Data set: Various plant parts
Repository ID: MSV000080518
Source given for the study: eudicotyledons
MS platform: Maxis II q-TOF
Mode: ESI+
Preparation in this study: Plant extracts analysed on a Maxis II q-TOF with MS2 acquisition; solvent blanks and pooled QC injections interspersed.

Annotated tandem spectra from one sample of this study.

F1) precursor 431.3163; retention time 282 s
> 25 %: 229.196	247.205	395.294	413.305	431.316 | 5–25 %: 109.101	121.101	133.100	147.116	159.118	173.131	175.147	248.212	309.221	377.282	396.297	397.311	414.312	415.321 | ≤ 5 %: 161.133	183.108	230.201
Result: Ion formula C27H43O4+; adduct and structure open. Confidence 1.00.
Assigned peaks: 431.316 precursor; 414.312 C27H42O3+•; 413.305 C27H41O3+; 395.294 C27H39O2+; 247.205 C17H27O+; 229.196 C17H25+; 109.101 C8H13+

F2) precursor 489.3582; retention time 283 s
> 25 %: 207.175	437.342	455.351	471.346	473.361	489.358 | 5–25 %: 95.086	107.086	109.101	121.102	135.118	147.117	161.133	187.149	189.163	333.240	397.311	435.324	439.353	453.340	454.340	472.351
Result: Ion formula C30H49O5+; adduct and structure open. Confidence 0.91.
Assigned peaks: 489.358 precursor; 471.346 C30H47O4+; 453.340 C30H45O3+; 397.311 C27H41O2+; 207.175 C14H23O+; 187.149 C14H19+; 109.101 C8H13+; 107.086 C8H11+; 95.086 C7H11+

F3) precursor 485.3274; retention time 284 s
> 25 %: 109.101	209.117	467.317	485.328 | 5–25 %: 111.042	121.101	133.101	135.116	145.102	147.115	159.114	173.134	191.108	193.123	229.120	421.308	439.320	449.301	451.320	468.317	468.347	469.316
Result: Ion formula C30H45O5+; adduct and structure open. Confidence 0.97.
Assigned peaks: 485.328 precursor; 467.317 C30H43O4+; 439.320 C29H43O3+; 209.117 C12H17O3+; 193.123 C12H17O2+; 191.108 C12H15O2+; 145.102 C11H13+; 109.101 C8H13+

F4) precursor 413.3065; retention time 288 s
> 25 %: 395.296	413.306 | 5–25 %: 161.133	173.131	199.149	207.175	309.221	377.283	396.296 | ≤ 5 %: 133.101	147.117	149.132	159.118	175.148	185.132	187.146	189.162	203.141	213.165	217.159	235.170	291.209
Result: Ion formula C27H41O3+; adduct and structure open. Confidence 0.98.
Assigned peaks: 413.306 precursor; 395.296 C27H39O2+; 377.283 C27H37O+; 309.221 C22H29O+; 235.170 C15H23O2+; 217.159 C15H21O+; 213.165 C16H21+; 207.175 C14H23O+; 199.149 C15H19+; 185.132 C14H17+

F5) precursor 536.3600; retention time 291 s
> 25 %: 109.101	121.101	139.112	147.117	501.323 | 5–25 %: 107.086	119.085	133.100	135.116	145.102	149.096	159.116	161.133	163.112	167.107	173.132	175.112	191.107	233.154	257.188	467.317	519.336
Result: C30H50NO7+; most likely C30H46O7 as [M+NH4]+. No structure assigned. Confidence 0.98.
Assigned peaks: 519.336 C30H47O7+; 501.323 C30H45O6+; 233.154 C15H21O2+; 191.107 C12H15O2+; 175.112 C12H15O+; 167.107 C10H15O2+; 163.112 C11H15O+; 149.096 C10H13O+; 145.102 C11H13+; 139.112 C9H15O+; 119.085 C9H11+; 109.101 C8H13+; 107.086 C8H11+

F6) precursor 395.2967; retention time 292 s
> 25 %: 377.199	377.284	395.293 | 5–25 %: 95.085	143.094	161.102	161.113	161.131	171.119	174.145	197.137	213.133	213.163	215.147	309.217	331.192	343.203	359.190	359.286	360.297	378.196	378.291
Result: No annotation.

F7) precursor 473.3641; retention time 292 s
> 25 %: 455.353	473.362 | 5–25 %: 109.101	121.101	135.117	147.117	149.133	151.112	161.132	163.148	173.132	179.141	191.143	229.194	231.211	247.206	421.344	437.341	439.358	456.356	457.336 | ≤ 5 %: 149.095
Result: Ion formula C30H49O4+; adduct and structure open. Confidence 1.00.
Assigned peaks: 473.362 precursor; 457.336 C29H45O4+; 455.353 C30H47O3+; 437.341 C30H45O2+; 247.206 C17H27O+; 231.211 C17H27+; 191.143 C13H19O+; 173.132 C13H17+; 151.112 C10H15O+; 109.101 C8H13+

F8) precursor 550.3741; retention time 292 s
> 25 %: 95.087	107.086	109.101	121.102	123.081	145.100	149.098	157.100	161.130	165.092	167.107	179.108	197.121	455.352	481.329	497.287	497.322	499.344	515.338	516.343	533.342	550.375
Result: Ion formula C31H52NO7+; adduct and structure open. Confidence 0.99.
Assigned peaks: 550.375 precursor; 515.338 C31H47O6+; 455.352 C30H47O3+; 197.121 C14H15N+•; 179.108 C11H15O2+; 167.107 C10H15O2+; 165.092 C10H13O2+; 123.081 C8H11O+; 109.101 C8H13+; 107.086 C8H11+

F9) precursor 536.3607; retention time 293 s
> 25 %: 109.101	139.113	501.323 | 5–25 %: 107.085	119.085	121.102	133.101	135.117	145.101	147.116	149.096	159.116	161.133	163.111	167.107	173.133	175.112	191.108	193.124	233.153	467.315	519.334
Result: C30H50NO7+; most likely C30H46O7 as [M+NH4]+. No structure assigned. Confidence 0.99.
Assigned peaks: 519.334 C30H47O7+; 501.323 C30H45O6+; 193.124 C12H17O2+; 191.108 C12H15O2+; 175.112 C12H15O+; 173.133 C13H17+; 167.107 C10H15O2+; 163.111 C11H15O+; 149.096 C10H13O+; 145.101 C11H13+; 139.113 C9H15O+; 109.101 C8H13+; 107.085 C8H11+

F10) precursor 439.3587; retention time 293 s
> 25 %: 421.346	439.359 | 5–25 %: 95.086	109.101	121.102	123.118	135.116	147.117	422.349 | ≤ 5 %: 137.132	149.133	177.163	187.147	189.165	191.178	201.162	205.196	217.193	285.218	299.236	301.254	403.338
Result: Ion formula C30H47O2+; adduct and structure open. Confidence 1.00.
Assigned peaks: 439.359 precursor; 421.346 C30H45O+; 403.338 C30H43+; 301.254 C21H33O+; 205.196 C15H25+; 189.165 C14H21+; 109.101 C8H13+; 95.086 C7H11+

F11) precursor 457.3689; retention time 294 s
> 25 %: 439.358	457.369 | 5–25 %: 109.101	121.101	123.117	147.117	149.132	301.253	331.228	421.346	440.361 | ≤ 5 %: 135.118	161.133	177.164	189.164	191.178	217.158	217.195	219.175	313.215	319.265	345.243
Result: Ion formula C30H49O3+; adduct and structure open. Confidence 1.00.
Assigned peaks: 457.369 precursor; 439.358 C30H47O2+; 421.346 C30H45O+; 345.243 C22H33O3+; 331.228 C21H31O3+; 319.265 C21H35O2+; 313.215 C21H29O2+; 301.253 C21H33O+; 219.175 C15H23O+; 217.195 C16H25+; 189.164 C14H21+; 177.164 C13H21+; 109.101 C8H13+

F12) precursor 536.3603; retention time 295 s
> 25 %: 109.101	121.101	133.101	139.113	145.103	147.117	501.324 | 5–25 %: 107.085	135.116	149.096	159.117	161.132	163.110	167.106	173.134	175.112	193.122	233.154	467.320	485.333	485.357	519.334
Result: C30H50NO7+; most likely C30H46O7 as [M+NH4]+. No structure assigned. Confidence 0.97.
Assigned peaks: 519.334 C30H47O7+; 501.324 C30H45O6+; 233.154 C15H21O2+; 193.122 C12H17O2+; 175.112 C12H15O+; 173.134 C13H17+; 167.106 C10H15O2+; 149.096 C10H13O+; 145.103 C11H13+; 139.113 C9H15O+; 109.101 C8H13+; 107.085 C8H11+
